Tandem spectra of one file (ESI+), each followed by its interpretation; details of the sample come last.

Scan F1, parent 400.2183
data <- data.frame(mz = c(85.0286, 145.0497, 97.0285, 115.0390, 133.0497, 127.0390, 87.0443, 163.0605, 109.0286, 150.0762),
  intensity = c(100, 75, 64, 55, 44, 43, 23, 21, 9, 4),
  ion = c("C4H5O2+", "C6H9O4+", "C5H5O2+", "C5H7O3+", "C5H9O4+", "C6H7O3+", "C4H7O2+", "C6H11O5+", "C6H5O2+", "C5H12NO4+"))
Result: C16H34NO10+; most likely C16H30O10 as [M+NH4]+. No structure assigned. Confidence 1.00. tR 2.1 min.
Chance of each structure for C16H30O10 [M+NH4]+: CC(C)CCOC1OC(COC2OCC(O)C(O)C2O)C(O)C(O)C1O: 0.13; CCCCCOC1OC(COC2OCC(O)C(O)C2O)C(O)C(O)C1O (in silico): 0.07; something else: 0.80

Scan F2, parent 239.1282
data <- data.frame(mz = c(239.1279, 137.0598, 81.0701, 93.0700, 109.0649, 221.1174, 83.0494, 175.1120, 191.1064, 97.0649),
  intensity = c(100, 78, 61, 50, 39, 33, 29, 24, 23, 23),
  ion = c("precursor", "C8H9O2+", "C6H9+", "C7H9+", "C7H9O+", "C13H17O3+ loss of H2O", "C5H7O+", "C12H15O+ loss of CH2O2 + H2O", "C12H15O2+ loss of CH4O2", "C6H9O+"))
Result: Ion formula C13H19O4+; adduct and structure open. Confidence 1.00. tR 1.6 min.

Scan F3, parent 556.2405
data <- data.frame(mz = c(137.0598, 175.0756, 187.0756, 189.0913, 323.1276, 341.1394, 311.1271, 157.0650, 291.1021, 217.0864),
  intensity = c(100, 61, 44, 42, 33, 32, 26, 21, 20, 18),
  ion = c("C8H9O2+", "C11H11O2+", "C12H11O2+", "C12H13O2+", NA, NA, NA, "C11H9O+", "C19H15O3+", "C13H13O3+"))
Result: Level 2: C26H34O12 | [M+NH4]+ | COc1cc(C(O)C2COC(c3ccc(OC4OC(CO)C(O)C(O)C4O)c(OC)c3)C2CO)ccc1O Isomers are not excluded. tR 1.7 min.

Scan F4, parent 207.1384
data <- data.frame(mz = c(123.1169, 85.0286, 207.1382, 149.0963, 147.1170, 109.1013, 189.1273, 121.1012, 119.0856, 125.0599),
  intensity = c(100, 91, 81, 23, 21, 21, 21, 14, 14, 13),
  ion = c("C9H15+ loss of C4H4O2", "C4H5O2+", "precursor", "C10H13O+ loss of C3H6O", "C11H15+ loss of C2H4O2", "C8H13+ loss of C5H6O2", "C13H17O+ loss of H2O", "C9H13+ loss of C4H6O2", "C9H11+ loss of C4H8O2", "C7H9O2+ loss of C6H10"))
Result: Ion formula C13H19O2+; adduct and structure open. Confidence 1.00. tR 1.9 min.

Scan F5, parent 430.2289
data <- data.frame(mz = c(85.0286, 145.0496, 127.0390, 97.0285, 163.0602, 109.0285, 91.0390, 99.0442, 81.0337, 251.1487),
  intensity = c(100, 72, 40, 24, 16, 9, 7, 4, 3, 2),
  ion = c("C4H5O2+", "C6H9O4+", "C6H7O3+", "C5H5O2+", "C6H11O5+", "C6H5O2+", "C3H7O3+", NA, NA, NA))
Result: C17H36NO11+; most likely C17H32O11 as [M+NH4]+. No structure assigned. Confidence 0.93. tR 1.7 min.
Chance of each structure for C17H32O11 [M+NH4]+: CCCCCOC1OC(CO)C(OC2OC(CO)C(O)C(O)C2O)C(O)C1O: 0.07; CCCC(C)OC1OC(COC2OC(CO)C(O)C(O)C2O)C(O)C(O)C1O: 0.04; Isopentyl gentiobioside, CC(C)CCOC1OC(COC2OC(CO)C(O)C(O)C2O)C(O)C(O)C1O: 0.03; something else: 0.86

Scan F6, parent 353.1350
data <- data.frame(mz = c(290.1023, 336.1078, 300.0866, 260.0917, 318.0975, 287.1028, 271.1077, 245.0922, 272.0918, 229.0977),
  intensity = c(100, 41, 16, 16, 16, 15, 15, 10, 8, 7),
  ion = c("C15H16NO5+ loss of CH5NO2", "C16H18NO7+ loss of NH3", "C16H14NO5+ loss of 2 H2O + NH3", "C14H14NO4+ loss of C2H7NO3", "C16H16NO6+ loss of H2O + NH3", "C15H15N2O4+ loss of CH6O3", "C15H15N2O3+ loss of CH6O4", "C13H13N2O3+", "C15H14NO4+ loss of CH7NO3", "C13H13N2O2+"))
Result: Ion formula C16H21N2O7+; adduct and structure open. Confidence 0.99. tR 1.7 min.

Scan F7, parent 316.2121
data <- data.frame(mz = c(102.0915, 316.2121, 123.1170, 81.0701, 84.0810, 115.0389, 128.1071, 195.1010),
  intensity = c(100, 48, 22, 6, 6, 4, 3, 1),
  ion = c("C5H12NO+", "precursor", "C9H15+", "C6H9+", "C5H10N+", NA, NA, NA))
Result: C16H30NO5+; most likely C16H29NO5 as [M+H]+. No structure assigned. Likely class: Fatty Acyls. Confidence 0.91. tR 1.7 min.
Chance of each structure for C16H29NO5 [M+H]+: COC(=O)CCC(=O)OCCN1C(C)(C)CC(O)CC1(C)C: 0.11; CC1(C)CC(OC(=O)CCCC(=O)O)CC(C)(C)N1CCO (in silico): 0.03; COC(=O)CCC(=O)OC1CC(C)(C)N(CCO)C(C)(C)C1 (in silico): 0.03; something else: 0.83

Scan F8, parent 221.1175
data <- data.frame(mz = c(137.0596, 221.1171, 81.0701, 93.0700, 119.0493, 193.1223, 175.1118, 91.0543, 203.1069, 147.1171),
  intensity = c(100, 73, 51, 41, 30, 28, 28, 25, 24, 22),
  ion = c("C8H9O2+ loss of C5H8O", "precursor", "C6H9+", "C7H9+", "C8H7O+", "C12H17O2+ loss of CO", "C12H15O+ loss of CH2O2", "C7H7+", "C13H15O2+ loss of H2O", "C11H15+ loss of C2H2O3"))
Result: Ion formula C13H17O3+; adduct and structure open. Confidence 1.00. tR 1.7 min.

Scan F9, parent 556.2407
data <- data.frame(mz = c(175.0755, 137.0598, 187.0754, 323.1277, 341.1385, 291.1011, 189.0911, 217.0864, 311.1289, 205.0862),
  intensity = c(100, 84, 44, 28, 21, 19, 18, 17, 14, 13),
  ion = c("C11H11O2+", "C8H9O2+", "C12H11O2+", NA, NA, "C19H15O3+", "C12H13O2+", "C13H13O3+", NA, "C12H13O3+"))
Result: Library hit: O(c1ccc(C2OCC(C(O)c3ccc(O)c(OC)c3)C2CO)cc1OC)C1OC(CO)C(O)C(O)C1O; C26H34O12; [M+NH4]+. Regioisomers cannot be ruled out by MS2. tR 1.9 min.

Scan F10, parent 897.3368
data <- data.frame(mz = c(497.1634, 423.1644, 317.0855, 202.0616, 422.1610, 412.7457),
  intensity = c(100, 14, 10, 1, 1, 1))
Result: Unknown. tR 1.7 min.

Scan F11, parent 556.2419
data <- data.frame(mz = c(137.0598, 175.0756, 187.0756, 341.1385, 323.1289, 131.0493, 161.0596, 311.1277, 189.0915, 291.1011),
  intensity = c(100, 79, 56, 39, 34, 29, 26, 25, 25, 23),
  ion = c("C8H9O2+", "C11H11O2+", "C12H11O2+", NA, NA, NA, NA, NA, "C12H13O2+", "C19H15O3+"))
Result: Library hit: COc1cc(C(O)C2COC(c3ccc(OC4OC(CO)C(O)C(O)C4O)c(OC)c3)C2CO)ccc1O; C26H34O12; [M+NH4]+. The isomer olivil 4-O-glucopyranoside (COc1cc(CC2(O)COC(c3ccc(OC4OC(CO)C(O)C(O)C4O)c(OC)c3)C2CO)ccc1O) fits about as well. tR 2.1 min.

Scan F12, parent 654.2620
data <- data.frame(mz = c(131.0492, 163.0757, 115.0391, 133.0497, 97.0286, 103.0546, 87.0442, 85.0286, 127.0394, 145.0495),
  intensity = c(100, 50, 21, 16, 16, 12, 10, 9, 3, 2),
  ion = c("C9H7O+", "C10H11O2+", "C5H7O3+", "C5H9O4+", "C5H5O2+", "C8H7+", "C4H7O2+", "C4H5O2+", NA, NA))
Result: C27H44NO17+; most likely C27H40O17 as [M+NH4]+. No structure assigned. Confidence 0.99. tR 1.6 min.
Chance of each structure for C27H40O17 [M+NH4]+: COc1cc(C=CCOC2OC(COC3OCC(O)(CO)C3O)C(O)C(O)C2O)ccc1OC1OC(CO)C(O)C(O)C1O (in silico): 0.05; COc1cc(C=CCOC2OC(CO)C(O)C(O)C2O)ccc1OC1OC(CO)C(O)C(OC2OCC(O)(CO)C2O)C1O (in silico): 0.04; COc1cc(C=CCOC2OC(CO)C(O)C(O)C2O)ccc1OC1OC(COC2OCC(O)(CO)C2O)C(O)C(O)C1O (in silico): 0.03; COc1cc(C=CCOC2OC(CO)C(O)C(O)C2O)ccc1OC1OC(CO)C(O)C(O)C1OC1OCC(O)(CO)C1O (in silico): 0.03; something else: 0.85

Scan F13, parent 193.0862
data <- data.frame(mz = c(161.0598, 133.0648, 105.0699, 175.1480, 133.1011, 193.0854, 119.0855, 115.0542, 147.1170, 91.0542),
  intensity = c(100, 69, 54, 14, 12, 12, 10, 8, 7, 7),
  ion = c("C10H9O2+ loss of CH4O", "C9H9O+ loss of C2H4O2", "C8H9+ loss of C3H4O3", NA, NA, "precursor", "C9H11+ loss of C2H2O3", "C9H7+ loss of C2H6O3", NA, "C7H7+"))
Result: Ion formula C11H13O3+; adduct and structure open. Confidence 1.00. tR 1.9 min.

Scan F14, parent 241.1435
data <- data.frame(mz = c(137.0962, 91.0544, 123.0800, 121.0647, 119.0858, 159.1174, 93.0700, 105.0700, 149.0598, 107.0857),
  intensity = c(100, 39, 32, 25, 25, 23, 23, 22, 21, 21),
  ion = c("C9H13O+", "C7H7+", "C8H11O+", "C8H9O+", "C9H11+", "C12H15+ loss of CH6O4", "C7H9+", "C8H9+", NA, "C8H11+"))
Result: C13H21O4+; most likely C13H20O4 as [M+H]+. No structure assigned. Confidence 0.94. tR 1.8 min.

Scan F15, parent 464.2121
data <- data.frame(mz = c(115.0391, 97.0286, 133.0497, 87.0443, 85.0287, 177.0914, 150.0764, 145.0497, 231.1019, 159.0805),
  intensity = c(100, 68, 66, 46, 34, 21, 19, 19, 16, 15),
  ion = c("C5H7O3+", "C5H5O2+", "C5H9O4+", "C4H7O2+", "C4H5O2+", "C11H13O2+", "C5H12NO4+", "C6H9O4+", "C14H15O3+", "C11H11O+"))
Result: C20H34NO11+; most likely C20H30O11 as [M+NH4]+. No structure assigned. Confidence 1.00. tR 1.7 min.
Chance of each structure for C20H30O11 [M+NH4]+: OCC1(O)COC(OCC2OC(OCCCc3ccc(O)cc3)C(O)C(O)C2O)C1O (in silico): 0.12; something else: 0.88

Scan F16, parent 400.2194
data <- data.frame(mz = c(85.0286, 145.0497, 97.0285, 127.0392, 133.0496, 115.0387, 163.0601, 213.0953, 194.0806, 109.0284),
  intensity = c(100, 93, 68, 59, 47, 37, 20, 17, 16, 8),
  ion = c("C4H5O2+", "C6H9O4+", "C5H5O2+", "C6H7O3+", "C5H9O4+", "C5H7O3+", "C6H11O5+", NA, "C10H12NO3+", "C6H5O2+"))
Result: C16H34NO10+; most likely C16H30O10 as [M+NH4]+. No structure assigned. Confidence 0.99. tR 1.9 min.
Chance of each structure for C16H30O10 [M+NH4]+: CC(C)CCOC1OC(COC2OCC(O)C(O)C2O)C(O)C(O)C1O: 0.13; CCCCCOC1OC(COC2OCC(O)C(O)C2O)C(O)C(O)C1O (in silico): 0.07; something else: 0.80

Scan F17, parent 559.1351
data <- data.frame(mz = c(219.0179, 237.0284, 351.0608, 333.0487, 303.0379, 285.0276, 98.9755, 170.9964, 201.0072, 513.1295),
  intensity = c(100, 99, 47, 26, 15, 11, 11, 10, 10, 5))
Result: Not annotated. tR 1.6 min.

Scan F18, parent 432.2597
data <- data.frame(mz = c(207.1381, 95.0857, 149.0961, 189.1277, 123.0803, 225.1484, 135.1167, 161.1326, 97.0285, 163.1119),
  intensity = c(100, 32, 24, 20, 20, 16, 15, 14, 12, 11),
  ion = c("C13H19O2+", "C7H11+", "C10H13O+", "C13H17O+", "C8H11O+", "C13H21O3+", "C10H15+", "C12H17+", "C5H5O2+", "C11H15O+"))
Result: C21H38NO8+; most likely C21H34O8 as [M+NH4]+. No structure assigned. Confidence 0.93. tR 2.0 min.

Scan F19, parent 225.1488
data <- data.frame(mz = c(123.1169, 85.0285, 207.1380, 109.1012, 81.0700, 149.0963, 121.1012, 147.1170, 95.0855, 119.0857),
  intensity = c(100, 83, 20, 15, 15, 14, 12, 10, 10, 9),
  ion = c("C9H15+", "C4H5O2+", "C13H19O2+ loss of H2O", "C8H13+", "C6H9+", "C10H13O+ loss of C3H8O2", "C9H13+", "C11H15+ loss of C2H6O3", "C7H11+", "C9H11+"))
Result: Ion formula C13H21O3+; adduct and structure open. Confidence 1.00. tR 1.9 min.

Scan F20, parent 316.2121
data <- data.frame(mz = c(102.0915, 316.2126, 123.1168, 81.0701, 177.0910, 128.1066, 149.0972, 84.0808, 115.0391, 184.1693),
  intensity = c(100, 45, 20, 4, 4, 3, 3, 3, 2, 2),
  ion = c("C5H12NO+", "precursor", "C9H15+", "C6H9+", NA, NA, NA, NA, NA, NA))
Result: C16H30NO5+; most likely C16H29NO5 as [M+H]+. No structure assigned. Confidence 0.90. tR 1.8 min.
Chance of each structure for C16H29NO5 [M+H]+: COC(=O)CCC(=O)OCCN1C(C)(C)CC(O)CC1(C)C: 0.11; CC1(C)CC(OC(=O)CCCC(=O)O)CC(C)(C)N1CCO (in silico): 0.03; COC(=O)CCC(=O)OC1CC(C)(C)N(CCO)C(C)(C)C1 (in silico): 0.03; something else: 0.83

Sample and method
Organism or sample type: Cucumis melo
MS platform: Q Exactive
Treatment: Bacillus FZB42
Material: leaf 6
Project: bacterized plants
